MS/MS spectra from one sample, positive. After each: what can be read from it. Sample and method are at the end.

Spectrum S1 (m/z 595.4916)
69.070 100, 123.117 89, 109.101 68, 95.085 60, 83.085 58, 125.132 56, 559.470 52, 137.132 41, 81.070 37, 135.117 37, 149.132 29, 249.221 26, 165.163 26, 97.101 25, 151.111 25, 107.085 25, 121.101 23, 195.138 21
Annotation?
Tentative composition C36H67O6+. Confidence 0.79. Retention 403 s.
Assigned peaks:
- 69.070: C5H9+
- 81.070: C6H9+
- 83.085: C6H11+
- 95.085: C7H11+
- 97.101: C7H13+
- 107.085: C8H11+
- 109.101: C8H13+
- 121.101: C9H13+
- 123.117: C9H15+
- 125.132: C9H17+
- 135.117: C10H15+
- 137.132: C10H17+
- 149.132: C11H17+
- 151.111: C10H15O+
- 165.163: C12H21+
- 195.138: C12H19O2+
- 249.221: C17H29O+
- 559.470: C36H63O4+ (loss of 2 H2O)

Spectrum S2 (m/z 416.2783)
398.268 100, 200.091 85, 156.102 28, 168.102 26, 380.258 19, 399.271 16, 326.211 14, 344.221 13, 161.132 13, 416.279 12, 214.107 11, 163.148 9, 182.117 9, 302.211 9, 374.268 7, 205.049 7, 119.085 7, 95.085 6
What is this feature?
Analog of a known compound (CCC(C)c1c(O)c(C(=O)C2C3C(C)CC(C)CC3C=CC2C2(C)OC2C)c(O)n1C); mass difference -14.0157, -CH2. Likely C25H37NO4, observed as [M+H]+. Probably one CH2 fewer (demethylated form or lower homolog); the site is not known. The scaffold is a hypothesis. Retention 442 s.
Assigned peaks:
- 95.085: C7H11+
- 119.085: C9H11+
- 156.102: C8H14NO2+
- 161.132: C12H17+
- 163.148: C12H19+
- 168.102: C9H14NO2+
- 182.117: C10H16NO2+
- 200.091: C9H14NO4+
- 214.107: C10H16NO4+
- 302.211: C19H28NO2+
- 326.211: C21H28NO2+ (loss of C4H10O2)
- 344.221: C21H30NO3+ (loss of C4H8O)
- 374.268: C23H36NO3+ (loss of C2H2O)
- 380.258: C25H34NO2+ (loss of 2 H2O)
- 398.268: C25H36NO3+ (loss of H2O)
- 416.279: C25H38NO4+ precursor

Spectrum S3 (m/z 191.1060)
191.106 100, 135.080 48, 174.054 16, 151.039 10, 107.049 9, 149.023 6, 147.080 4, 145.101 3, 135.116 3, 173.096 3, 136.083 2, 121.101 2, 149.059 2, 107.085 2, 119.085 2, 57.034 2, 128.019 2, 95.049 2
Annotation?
Composition C12H15O2+; not identified further. Confidence 1.00. Retention 404 s.
Assigned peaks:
- 107.049: C7H7O+ (loss of C5H8O)
- 107.085: C8H11+ (loss of C4H4O2)
- 119.085: C9H11+ (loss of C3H4O2)
- 121.101: C9H13+ (loss of C3H2O2)
- 135.080: C9H11O+ (loss of C3H4O)
- 135.116: C10H15+ (loss of C2O2)
- 145.101: C11H13+ (loss of CH2O2)
- 147.080: C10H11O+ (loss of C2H4O)
- 149.059: C9H9O2+ (loss of C3H6)
- 173.096: C12H13O+ (loss of H2O)
- 191.106: C12H15O2+ precursor

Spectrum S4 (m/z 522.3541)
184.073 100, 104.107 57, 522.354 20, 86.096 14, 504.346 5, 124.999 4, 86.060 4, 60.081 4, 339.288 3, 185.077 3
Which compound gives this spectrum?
[M+H]+ of LPC 18:1, C26H52NO7P (rule-based lipid annotation). Retention 402 s.
Assigned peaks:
- 86.096: C5H12N+
- 104.107: C5H14NO+
- 124.999: C2H6O4P+
- 184.073: C5H15NO4P+
- 522.354: C26H53NO7P+ precursor

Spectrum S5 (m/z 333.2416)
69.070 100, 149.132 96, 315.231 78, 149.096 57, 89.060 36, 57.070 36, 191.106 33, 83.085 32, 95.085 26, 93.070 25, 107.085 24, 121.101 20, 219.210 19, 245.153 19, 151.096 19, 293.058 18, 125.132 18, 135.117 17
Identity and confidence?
Composition C21H33O3+; not identified further. Confidence 1.00. Retention 458 s.
Assigned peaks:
- 57.070: C4H9+
- 69.070: C5H9+
- 83.085: C6H11+
- 93.070: C7H9+
- 95.085: C7H11+
- 107.085: C8H11+
- 121.101: C9H13+
- 125.132: C9H17+
- 135.117: C10H15+
- 149.096: C10H13O+
- 149.132: C11H17+
- 191.106: C12H15O2+
- 219.210: C16H27+
- 245.153: C16H21O2+ (loss of C5H12O)
- 315.231: C21H31O2+ (loss of H2O)

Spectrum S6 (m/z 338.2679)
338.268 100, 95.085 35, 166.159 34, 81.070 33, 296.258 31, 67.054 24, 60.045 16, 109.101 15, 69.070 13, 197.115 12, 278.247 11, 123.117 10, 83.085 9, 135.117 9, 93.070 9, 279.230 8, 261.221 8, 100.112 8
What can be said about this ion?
Composition C20H36NO3+; not identified further. Confidence 1.00. Retention 422 s.
Assigned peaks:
- 60.045: C2H6NO+
- 67.054: C5H7+
- 69.070: C5H9+
- 81.070: C6H9+
- 83.085: C6H11+
- 93.070: C7H9+
- 95.085: C7H11+
- 100.112: C6H14N+
- 109.101: C8H13+
- 123.117: C9H15+
- 135.117: C10H15+
- 166.159: C11H20N+
- 261.221: C18H29O+ (loss of C2H7NO2)
- 278.247: C18H32NO+ (loss of C2H4O2)
- 296.258: C18H34NO2+ (loss of C2H2O)
- 338.268: C20H36NO3+ precursor

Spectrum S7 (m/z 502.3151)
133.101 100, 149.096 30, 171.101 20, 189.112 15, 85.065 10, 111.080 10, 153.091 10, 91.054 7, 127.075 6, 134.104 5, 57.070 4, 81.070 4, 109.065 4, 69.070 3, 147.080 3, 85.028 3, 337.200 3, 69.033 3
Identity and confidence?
Level 3: C29H40O6 | [M+NH4]+ | CCCc1ccc(C2OC(C(O)CO)C3OC(c4ccc(CCC)cc4)OC(CCC)C3O2)cc1 or isomer. Retention 458 s.
Assigned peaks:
- 85.065: C5H9O+
- 91.054: C7H7+
- 109.065: C7H9O+
- 133.101: C10H13+
- 147.080: C10H11O+
- 149.096: C10H13O+
- 153.091: C9H13O2+
- 171.101: C9H15O3+
- 189.112: C9H17O4+

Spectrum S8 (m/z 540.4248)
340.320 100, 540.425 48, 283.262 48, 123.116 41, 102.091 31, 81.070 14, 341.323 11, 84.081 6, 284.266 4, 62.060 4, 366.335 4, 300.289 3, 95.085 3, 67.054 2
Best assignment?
Composition C31H58NO6+; not identified further. Confidence 0.99. Retention 446 s.
Assigned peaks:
- 62.060: C2H8NO+
- 81.070: C6H9+
- 84.081: C5H10N+
- 102.091: C5H12NO+
- 123.116: C9H15+
- 283.262: C18H35O2+
- 340.320: C21H42NO2+
- 366.335: C23H44NO2+
- 540.425: C31H58NO6+ precursor

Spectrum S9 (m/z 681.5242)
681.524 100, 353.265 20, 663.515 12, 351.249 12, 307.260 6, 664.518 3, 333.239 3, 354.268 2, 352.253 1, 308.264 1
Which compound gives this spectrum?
No annotation. Retention 450 s.

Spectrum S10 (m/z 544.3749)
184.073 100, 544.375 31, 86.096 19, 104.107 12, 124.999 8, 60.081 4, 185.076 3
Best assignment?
Composition C29H55NO6P+; not identified further. Confidence 0.97. Retention 407 s.
Assigned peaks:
- 60.081: C3H10N+
- 86.096: C5H12N+
- 104.107: C5H14NO+
- 124.999: C2H6O4P+
- 184.073: C5H15NO4P+
- 544.375: C29H55NO6P+ precursor
Ranked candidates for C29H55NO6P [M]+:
- CC1CC=CCCC=CCCCCCCCCCCCCC(OP(=O)(O)OCC[N+](C)(C)C)CC(=O)O1 (0.11)
- other (0.89)

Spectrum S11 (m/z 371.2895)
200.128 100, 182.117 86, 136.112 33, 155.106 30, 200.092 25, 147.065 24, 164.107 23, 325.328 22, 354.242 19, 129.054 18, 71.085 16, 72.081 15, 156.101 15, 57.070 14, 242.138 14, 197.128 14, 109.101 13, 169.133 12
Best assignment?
Composition C20H39N2O4+; not identified further. Confidence 0.95. Retention 448 s.
Assigned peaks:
- 57.070: C4H9+
- 71.085: C5H11+
- 72.081: C4H10N+
- 109.101: C8H13+
- 129.054: C6H9O3+
- 136.112: C9H14N+
- 147.065: C6H11O4+
- 155.106: C9H15O2+
- 156.101: C8H14NO2+
- 164.107: C10H14NO+
- 169.133: C9H17N2O+
- 182.117: C10H16NO2+
- 197.128: C10H17N2O2+
- 200.092: C9H14NO4+
- 200.128: C10H18NO3+
- 242.138: C12H20NO4+

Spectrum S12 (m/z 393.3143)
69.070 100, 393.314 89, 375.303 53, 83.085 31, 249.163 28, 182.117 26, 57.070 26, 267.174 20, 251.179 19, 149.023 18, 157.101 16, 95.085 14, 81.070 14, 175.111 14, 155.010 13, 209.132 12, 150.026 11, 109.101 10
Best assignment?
Composition C28H41O+; not identified further. Confidence 0.96. Retention 424 s.
Assigned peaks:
- 57.070: C4H9+
- 69.070: C5H9+
- 81.070: C6H9+
- 83.085: C6H11+
- 95.085: C7H11+
- 109.101: C8H13+
- 157.101: C12H13+
- 175.111: C12H15O+
- 209.132: C16H17+
- 249.163: C19H21+
- 251.179: C19H23+
- 267.174: C19H23O+
- 375.303: C28H39+ (loss of H2O)
- 393.314: C28H41O+ precursor

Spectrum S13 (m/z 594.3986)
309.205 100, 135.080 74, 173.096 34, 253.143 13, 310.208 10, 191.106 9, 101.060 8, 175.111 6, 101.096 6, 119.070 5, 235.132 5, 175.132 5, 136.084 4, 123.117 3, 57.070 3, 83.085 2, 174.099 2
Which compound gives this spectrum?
Ion C33H56NO8+, likely [M+NH4]+ of C33H52O8; structure open. Confidence 0.99. Retention 428 s.
Assigned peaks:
- 101.060: C5H9O2+
- 101.096: C6H13O+
- 119.070: C5H11O3+
- 135.080: C9H11O+
- 173.096: C12H13O+
- 175.111: C12H15O+
- 175.132: C9H19O3+
- 191.106: C12H15O2+
- 235.132: C14H19O3+
- 253.143: C14H21O4+
- 309.205: C18H29O4+
Ranked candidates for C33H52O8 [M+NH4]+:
- CCCCOCCOCC(O)COc1ccc(C(C)(C)c2ccc(OCC(O)COCCOCCCC)cc2)cc1 (in silico) (0.21)
- other (0.79)

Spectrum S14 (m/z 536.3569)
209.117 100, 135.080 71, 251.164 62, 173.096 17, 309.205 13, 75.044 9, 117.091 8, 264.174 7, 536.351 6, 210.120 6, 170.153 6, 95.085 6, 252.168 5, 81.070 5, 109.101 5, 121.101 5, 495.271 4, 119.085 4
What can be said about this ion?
Ion C30H50NO7+, likely [M+NH4]+ of C30H46O7; structure open. Confidence 0.94. Retention 411 s.
Assigned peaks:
- 75.044: C3H7O2+
- 81.070: C6H9+
- 95.085: C7H11+
- 109.101: C8H13+
- 117.091: C6H13O2+
- 121.101: C9H13+
- 135.080: C9H11O+
- 170.153: C10H20NO+
- 173.096: C12H13O+
- 209.117: C12H17O3+
- 251.164: C15H23O3+
- 264.174: C19H22N+
- 309.205: C18H29O4+
- 536.351: C30H50NO7+ precursor

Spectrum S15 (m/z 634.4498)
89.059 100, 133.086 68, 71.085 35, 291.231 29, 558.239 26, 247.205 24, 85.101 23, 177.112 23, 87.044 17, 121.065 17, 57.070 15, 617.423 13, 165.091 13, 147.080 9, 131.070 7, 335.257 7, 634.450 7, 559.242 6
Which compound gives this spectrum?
Putatively Nonoxynol-9 (C33H60O10, [M+NH4]+): C(CCCCCCC)Cc1ccc(OCCOCCOCCOCCOCCOCCOCCOCCOCCO)cc1. Retention 424 s.
Assigned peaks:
- 57.070: C4H9+ from *CCCC
- 71.085: C5H11+ from *CCCCC
- 85.101: C6H13+ from *CCCCCC
- 87.044: C4H7O2+
- 89.059: C4H9O2+ from *CCOCCO
- 121.065: C8H9O+
- 131.070: C6H11O3+
- 133.086: C6H13O3+ from *CCOCCOCCO
- 147.080: C10H11O+
- 165.091: C10H13O2+
- 177.112: C8H17O4+ from *CCOCCOCCOCCO
- 247.205: C17H27O+ from *CCOc1ccc(CCCCCCCCC)cc1
- 291.231: C19H31O2+ from *CCOCCOc1ccc(CCCCCCCCC)cc1
- 335.257: C21H35O3+ from *CCOCCOCCOc1ccc(CCCCCCCCC)cc1
- 617.423: C33H61O10+ (loss of NH3)
- 634.450: C33H64NO10+ precursor

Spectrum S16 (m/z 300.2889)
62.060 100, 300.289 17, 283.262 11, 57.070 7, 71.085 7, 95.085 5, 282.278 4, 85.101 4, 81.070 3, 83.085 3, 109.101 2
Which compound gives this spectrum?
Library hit: Palmitoylethanolamide; C18H37NO2; [M+H]+; CCCCCCCCCCCCCCCC(=O)NCCO. The spectrum does not place double bonds or branches. Retention 446 s.
Assigned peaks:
- 57.070: C4H9+
- 62.060: C2H8NO+
- 71.085: C5H11+
- 81.070: C6H9+
- 83.085: C6H11+
- 85.101: C6H13+
- 95.085: C7H11+
- 109.101: C8H13+
- 282.278: C18H36NO+ (loss of H2O)
- 283.262: C18H35O2+ (loss of NH3)
- 300.289: C18H38NO2+ precursor

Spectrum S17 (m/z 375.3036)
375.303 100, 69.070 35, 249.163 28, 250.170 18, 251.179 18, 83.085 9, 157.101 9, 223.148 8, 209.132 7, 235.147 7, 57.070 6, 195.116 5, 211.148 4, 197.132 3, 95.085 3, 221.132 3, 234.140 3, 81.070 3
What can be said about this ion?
Composition C28H39+; not identified further. Confidence 1.00. Retention 424 s.
Assigned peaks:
- 57.070: C4H9+
- 69.070: C5H9+
- 81.070: C6H9+
- 83.085: C6H11+
- 95.085: C7H11+
- 157.101: C12H13+
- 195.116: C15H15+
- 197.132: C15H17+
- 209.132: C16H17+
- 211.148: C16H19+
- 221.132: C17H17+
- 223.148: C17H19+
- 235.147: C18H19+
- 249.163: C19H21+
- 250.170: C19H22+•
- 251.179: C19H23+
- 375.303: C28H39+ precursor

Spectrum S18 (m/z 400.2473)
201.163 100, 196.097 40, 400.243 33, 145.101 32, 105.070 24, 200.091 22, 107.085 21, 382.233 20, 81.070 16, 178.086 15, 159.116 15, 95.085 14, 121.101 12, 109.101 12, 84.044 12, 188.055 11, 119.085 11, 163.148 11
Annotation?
Level 3: C24H33NO4 | [M+H]+ | Altersetin or isomer | CC=CC=CC1C=CC2CC(C)CCC2C1(C)C(O)=C1C(=O)C(C(C)O)N=C1O The spectrum does not separate it from CC=CC=CC1C=CC2CC(C)CCC2C1(C)C(=O)c1c(O)[nH]c(C(C)O)c1O. Retention 443 s.
Assigned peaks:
- 81.070: C6H9+
- 84.044: C4H6NO+
- 95.085: C7H11+
- 105.070: C8H9+
- 107.085: C8H11+
- 109.101: C8H13+
- 119.085: C9H11+
- 121.101: C9H13+
- 145.101: C11H13+
- 159.116: C12H15+
- 163.148: C12H19+
- 178.086: C10H12NO2+
- 196.097: C10H14NO3+
- 201.163: C15H21+
- 400.243: C24H34NO4+ precursor

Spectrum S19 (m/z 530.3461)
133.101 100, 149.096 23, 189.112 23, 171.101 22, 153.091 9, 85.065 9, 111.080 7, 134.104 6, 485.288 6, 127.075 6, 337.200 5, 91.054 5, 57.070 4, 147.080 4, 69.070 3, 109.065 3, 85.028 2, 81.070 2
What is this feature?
Composition C31H48NO6+; not identified further. Confidence 0.97. Retention 458 s.
Assigned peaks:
- 57.070: C4H9+
- 85.065: C5H9O+
- 91.054: C7H7+
- 111.080: C7H11O+
- 127.075: C7H11O2+
- 133.101: C10H13+
- 149.096: C10H13O+
- 153.091: C9H13O2+
- 171.101: C9H15O3+
- 189.112: C9H17O4+
- 337.200: C19H29O5+
- 485.288: C29H41O6+ (loss of C2H7N)

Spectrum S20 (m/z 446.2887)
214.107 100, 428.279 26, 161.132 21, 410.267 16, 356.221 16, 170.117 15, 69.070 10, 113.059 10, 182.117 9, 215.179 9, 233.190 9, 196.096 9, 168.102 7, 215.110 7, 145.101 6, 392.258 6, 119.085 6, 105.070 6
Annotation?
Level 3: related to the [M+H]+ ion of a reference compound, CCC(C)c1c(O)c(C(=O)C2C3C(C)CC(C)CC3C=CC2C2(C)OC2C)c(O)n1C, with +O (+15.9949 Da). Likely C26H39NO5, observed as [M+H]+. Probably an extra oxygen (hydroxylated or oxidized form); the site is not known. The link is tentative. Retention 443 s.
Assigned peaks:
- 69.070: C5H9+
- 105.070: C8H9+
- 113.059: C6H9O2+
- 119.085: C9H11+
- 145.101: C11H13+
- 161.132: C12H17+
- 168.102: C9H14NO2+
- 170.117: C9H16NO2+
- 182.117: C10H16NO2+
- 196.096: C10H14NO3+
- 214.107: C10H16NO4+
- 215.179: C16H23+
- 233.190: C16H25O+
- 356.221: C22H30NO3+ (loss of C4H10O2)
- 410.267: C26H36NO3+ (loss of 2 H2O)
- 428.279: C26H38NO4+ (loss of H2O)

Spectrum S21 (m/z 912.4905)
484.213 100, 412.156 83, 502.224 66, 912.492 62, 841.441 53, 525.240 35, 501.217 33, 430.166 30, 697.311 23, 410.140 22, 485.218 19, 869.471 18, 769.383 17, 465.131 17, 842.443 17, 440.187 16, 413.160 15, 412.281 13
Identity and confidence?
No confident match or formula. Retention 444 s.

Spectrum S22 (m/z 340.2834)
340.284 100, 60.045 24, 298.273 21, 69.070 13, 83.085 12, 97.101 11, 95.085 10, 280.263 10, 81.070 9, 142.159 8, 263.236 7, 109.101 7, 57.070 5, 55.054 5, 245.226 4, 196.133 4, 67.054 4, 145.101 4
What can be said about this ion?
Ion C20H38NO3+, likely [M+H]+ of C20H37NO3; structure open. Confidence 0.79. Retention 453 s.
Assigned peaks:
- 55.054: C4H7+
- 57.070: C4H9+
- 60.045: C2H6NO+
- 67.054: C5H7+
- 69.070: C5H9+
- 81.070: C6H9+
- 83.085: C6H11+
- 95.085: C7H11+
- 97.101: C7H13+
- 109.101: C8H13+
- 142.159: C9H20N+
- 145.101: C11H13+
- 196.133: C11H18NO2+
- 245.226: C18H29+ (loss of C2H9NO3)
- 263.236: C18H31O+ (loss of C2H7NO2)
- 280.263: C18H34NO+ (loss of C2H4O2)
- 298.273: C18H36NO2+ (loss of C2H2O)
- 340.284: C20H38NO3+ precursor

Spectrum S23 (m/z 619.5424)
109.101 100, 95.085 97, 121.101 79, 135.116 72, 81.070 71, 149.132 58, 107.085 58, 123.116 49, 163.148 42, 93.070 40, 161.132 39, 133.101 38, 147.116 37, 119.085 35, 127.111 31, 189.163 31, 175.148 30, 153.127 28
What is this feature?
The ion is best explained as C43H71O2+. Retention 405 s.
Assigned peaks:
- 81.070: C6H9+
- 93.070: C7H9+
- 95.085: C7H11+
- 107.085: C8H11+
- 109.101: C8H13+
- 119.085: C9H11+
- 121.101: C9H13+
- 123.116: C9H15+
- 127.111: C8H15O+
- 133.101: C10H13+
- 135.116: C10H15+
- 147.116: C11H15+
- 149.132: C11H17+
- 153.127: C10H17O+
- 161.132: C12H17+
- 163.148: C12H19+
- 175.148: C13H19+
- 189.163: C14H21+

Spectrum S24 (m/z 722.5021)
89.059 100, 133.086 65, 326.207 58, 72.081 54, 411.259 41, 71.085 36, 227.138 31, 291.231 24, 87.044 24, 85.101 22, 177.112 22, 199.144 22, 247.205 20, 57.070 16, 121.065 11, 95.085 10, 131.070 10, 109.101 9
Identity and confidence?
Composition C37H72NO12+; not identified further. Confidence 0.93. Retention 421 s.
Assigned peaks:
- 57.070: C4H9+
- 71.085: C5H11+
- 85.101: C6H13+
- 87.044: C4H7O2+
- 89.059: C4H9O2+
- 95.085: C7H11+
- 109.101: C8H13+
- 121.065: C8H9O+
- 131.070: C6H11O3+
- 133.086: C6H13O3+
- 177.112: C8H17O4+
- 247.205: C17H27O+
- 291.231: C19H31O2+
- 411.259: C19H39O9+

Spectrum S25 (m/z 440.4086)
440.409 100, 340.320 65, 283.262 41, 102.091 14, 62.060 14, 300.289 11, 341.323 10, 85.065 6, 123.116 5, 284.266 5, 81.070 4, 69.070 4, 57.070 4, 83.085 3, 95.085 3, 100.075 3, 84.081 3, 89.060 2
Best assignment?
Ion C27H54NO3+, likely [M+H]+ of C27H53NO3; structure open. Confidence 0.96. Retention 449 s.
Assigned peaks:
- 57.070: C4H9+
- 62.060: C2H8NO+
- 69.070: C5H9+
- 81.070: C6H9+
- 83.085: C6H11+
- 84.081: C5H10N+
- 85.065: C5H9O+
- 95.085: C7H11+
- 100.075: C5H10NO+
- 102.091: C5H12NO+
- 123.116: C9H15+
- 283.262: C18H35O2+
- 300.289: C18H38NO2+
- 340.320: C21H42NO2+
- 440.409: C27H54NO3+ precursor
Ranked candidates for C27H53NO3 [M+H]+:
- CCCCCCCCCCCCCCCC(=O)OCCN1C(C)(C)CC(O)CC1(C)C (in silico) (0.20)
- other (0.80)

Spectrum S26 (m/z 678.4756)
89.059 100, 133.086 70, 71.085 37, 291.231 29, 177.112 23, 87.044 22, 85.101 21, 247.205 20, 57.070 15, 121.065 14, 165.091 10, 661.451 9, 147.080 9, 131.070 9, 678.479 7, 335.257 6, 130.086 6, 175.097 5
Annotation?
Composition C35H68NO11+; not identified further. Confidence 0.99. Retention 424 s.
Assigned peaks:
- 57.070: C4H9+
- 71.085: C5H11+
- 85.101: C6H13+
- 87.044: C4H7O2+
- 89.059: C4H9O2+
- 121.065: C8H9O+
- 131.070: C6H11O3+
- 133.086: C6H13O3+
- 147.080: C10H11O+
- 165.091: C10H13O2+
- 175.097: C8H15O4+
- 177.112: C8H17O4+
- 247.205: C17H27O+
- 291.231: C19H31O2+
- 335.257: C21H35O3+
- 661.451: C35H65O11+ (loss of NH3)
- 678.479: C35H68NO11+ precursor

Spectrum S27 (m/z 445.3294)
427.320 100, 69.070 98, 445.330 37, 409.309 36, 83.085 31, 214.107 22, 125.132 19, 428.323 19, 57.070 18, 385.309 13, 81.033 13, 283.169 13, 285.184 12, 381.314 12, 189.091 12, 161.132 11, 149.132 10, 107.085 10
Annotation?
Composition C28H45O4+; not identified further. Confidence 1.00. Retention 463 s.
Assigned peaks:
- 57.070: C4H9+
- 69.070: C5H9+
- 81.033: C5H5O+
- 83.085: C6H11+
- 107.085: C8H11+
- 125.132: C9H17+
- 149.132: C11H17+
- 161.132: C12H17+
- 189.091: C12H13O2+
- 285.184: C19H25O2+
- 381.314: C27H41O+ (loss of CH2O2 + H2O)
- 385.309: C26H41O2+ (loss of C2H4O2)
- 409.309: C28H41O2+ (loss of 2 H2O)
- 427.320: C28H43O3+ (loss of H2O)
- 445.330: C28H45O4+ precursor

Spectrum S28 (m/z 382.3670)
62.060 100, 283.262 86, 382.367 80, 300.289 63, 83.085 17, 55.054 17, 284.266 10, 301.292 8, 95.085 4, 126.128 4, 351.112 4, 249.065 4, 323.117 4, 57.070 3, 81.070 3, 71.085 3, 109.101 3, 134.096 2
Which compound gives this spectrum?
[M+H]+ of NAE 22:1, C24H47NO2 (rule-based lipid annotation). Double-bond position and branching are not determined. Retention 459 s.
Assigned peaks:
- 55.054: C4H7+
- 62.060: C2H8NO+
- 83.085: C6H11+
- 95.085: C7H11+
- 126.128: C8H16N+
- 283.262: C18H35O2+ (loss of C6H13N)
- 300.289: C18H38NO2+ (loss of C6H10)
- 382.367: C24H48NO2+ precursor

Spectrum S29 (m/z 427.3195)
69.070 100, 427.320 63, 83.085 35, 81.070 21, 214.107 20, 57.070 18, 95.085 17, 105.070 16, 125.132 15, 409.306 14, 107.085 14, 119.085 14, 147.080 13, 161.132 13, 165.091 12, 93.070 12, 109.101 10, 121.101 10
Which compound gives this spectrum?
Level 3: related to the [M+H]+ ion of Ergosterol peroxide, CC(C)C(C)C=CC(C)C1CCC2C1(C)CCC1C23C=CC2(CC(O)CCC12C)OO3, with -H2 (-2.0157 Da). Likely C28H42O3, observed as [M+H]+. The scaffold is a hypothesis. Retention 439 s.
Assigned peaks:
- 57.070: C4H9+
- 69.070: C5H9+
- 81.070: C6H9+
- 83.085: C6H11+
- 93.070: C7H9+
- 95.085: C7H11+
- 105.070: C8H9+
- 107.085: C8H11+
- 109.101: C8H13+
- 119.085: C9H11+
- 121.101: C9H13+
- 147.080: C10H11O+
- 161.132: C12H17+
- 427.320: C28H43O3+ precursor

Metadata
Organism listed for the study: Alternaria
Acquired on: Q Exactive
Study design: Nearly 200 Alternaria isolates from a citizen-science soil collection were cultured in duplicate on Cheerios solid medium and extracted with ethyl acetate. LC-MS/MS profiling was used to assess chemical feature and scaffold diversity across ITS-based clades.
Material: fungal culture extract
Extract: ethyl acetate
Time: 3 weeks
Method: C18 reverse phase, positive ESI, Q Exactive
Study: Chemical and Genetic Fungal Diversity
